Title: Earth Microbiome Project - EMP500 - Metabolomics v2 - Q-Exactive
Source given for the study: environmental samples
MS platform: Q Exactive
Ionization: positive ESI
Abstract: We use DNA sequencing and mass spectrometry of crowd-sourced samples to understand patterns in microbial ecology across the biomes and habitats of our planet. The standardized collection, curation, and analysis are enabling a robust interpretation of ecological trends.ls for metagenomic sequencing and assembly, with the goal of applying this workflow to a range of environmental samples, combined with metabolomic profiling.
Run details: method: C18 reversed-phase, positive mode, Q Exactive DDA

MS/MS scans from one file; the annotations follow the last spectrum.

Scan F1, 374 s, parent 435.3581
84.081,999 = C5H10N+;
126.022,33;
129.102,207 = C6H13N2O+;
130.086,217 = C6H12NO2+;
147.113,116 = C6H15N2O2+;
148.004,79;
372.327,38;
435.359,195 = precursor
Scan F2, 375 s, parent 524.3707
60.081,43;
86.097,558 = C5H12N+;
87.100,84;
88.112,34;
104.107,999 = C5H14NO+;
105.070,36;
125.000,65 = C2H6O4P+;
184.073,192 = C5H15NO4P+;
371.314,49;
524.373,89 = precursor
Scan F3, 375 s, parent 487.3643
60.056,78;
70.065,405 = C4H8N+;
91.054,59 = C7H7+;
93.070,57 = C7H9+;
112.087,170 = C5H10N3+;
115.087,112 = C5H11N2O+;
116.071,212 = C5H10NO2+;
158.092,309 = C6H12N3O2+;
175.119,231 = C6H15N4O2+;
487.364,999 = precursor
Scan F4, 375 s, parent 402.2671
56.050,350 = C3H6N+;
74.024,459 = C2H4NO2+;
75.027,284 = C3H7S+;
102.055,71 = C4H8NO2+;
149.027,194 = C5H9O3S+;
166.053,999 = C5H12NO3S+;
264.233,31;
292.263,164 = C19H34NO+;
338.269,943 = C20H36NO3+ loss of CH4OS
Scan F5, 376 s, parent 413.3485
70.065,193 = C4H8N+;
112.087,109 = C5H10N3+;
115.087,97 = C5H11N2O+;
116.071,149 = C5H10NO2+;
126.022,150;
158.092,326 = C6H12N3O2+;
175.119,179 = C6H15N4O2+;
354.300,106 = C21H40NO3+ loss of CH5N3;
396.322,102 = C22H42N3O3+ loss of NH3;
413.349,999 = precursor
Scan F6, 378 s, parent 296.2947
56.050,100 = C3H6N+;
62.060,425 = C2H8NO+;
67.055,96 = C5H7+;
69.070,85 = C5H9+;
81.070,116 = C6H9+;
83.086,74 = C6H11+;
95.085,133 = C7H11+;
266.284,147 = C18H36N+ loss of CH2O;
278.284,130 = C19H36N+ loss of H2O;
296.294,999 = precursor
Scan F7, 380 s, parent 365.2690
81.070,216 = C6H9+;
95.086,239 = C7H11+;
126.022,273;
133.101,231 = C10H13+;
135.080,207 = C9H11O+;
149.096,331 = C10H13O+;
179.143,427 = C12H19O+;
329.247,999 = C22H33O2+ loss of 2 H2O;
347.258,844 = C22H35O3+ loss of H2O;
365.268,573 = precursor
Scan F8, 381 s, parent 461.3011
60.045,254;
74.060,999 = C3H8NO+;
93.070,102 = C7H9+;
95.086,96 = C7H11+;
131.086,109 = C10H11+;
159.076,114 = C6H11N2O3+;
177.087,157 = C6H13N2O4+;
201.164,112 = C15H21+;
285.221,102;
386.269,136

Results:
F1 (435.3581): C26H47N2O3+; most likely C26H46N2O3 as [M+H]+. No structure assigned. Likely class: Carboxylic acids and derivatives. Estimated probability 0.98.
F2 (524.3707): [M+H]+ of C26H54NO7P. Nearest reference: LPC 18:0; the fit is partial. Class: lysophosphatidylcholine.
F3 (487.3643): C28H47N4O3+; most likely C28H46N4O3 as [M+H]+. No structure assigned. Likely class: Carboxylic acids and derivatives.
F4 (402.2671): C21H40NO4S+; most likely C21H39NO4S as [M+H]+. No structure assigned.
F5 (413.3485): [M+H]+ of C16:0 N-Acyl Arginine (C22H44N4O3); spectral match. CCCCCCCCCCCCCCCC(=O)NC(CCCN=C(N)N)C(=O)O The spectrum does not place double bonds or branches.
F6 (296.2947): The ion is C19H38NO+.
F7 (365.2690): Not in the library, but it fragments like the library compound (CC1=C(CCC(C)CC(=O)O)C2(C)CCCC(C)(C)C2C(=O)C1) offset by +44.0262 = +C2H4O. (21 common, 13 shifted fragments) Ion C22H37O4+, neutral C22H36O4. The formula is firmer than the structure.
F8 (461.3011): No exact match. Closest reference: FA 20:5 amide of threonine ([M+H]+ 404.2795), shifted by +57.0215 (+C2H3NO). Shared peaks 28, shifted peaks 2. Likely C26H40N2O5, observed as [M+H]+. The link is tentative.
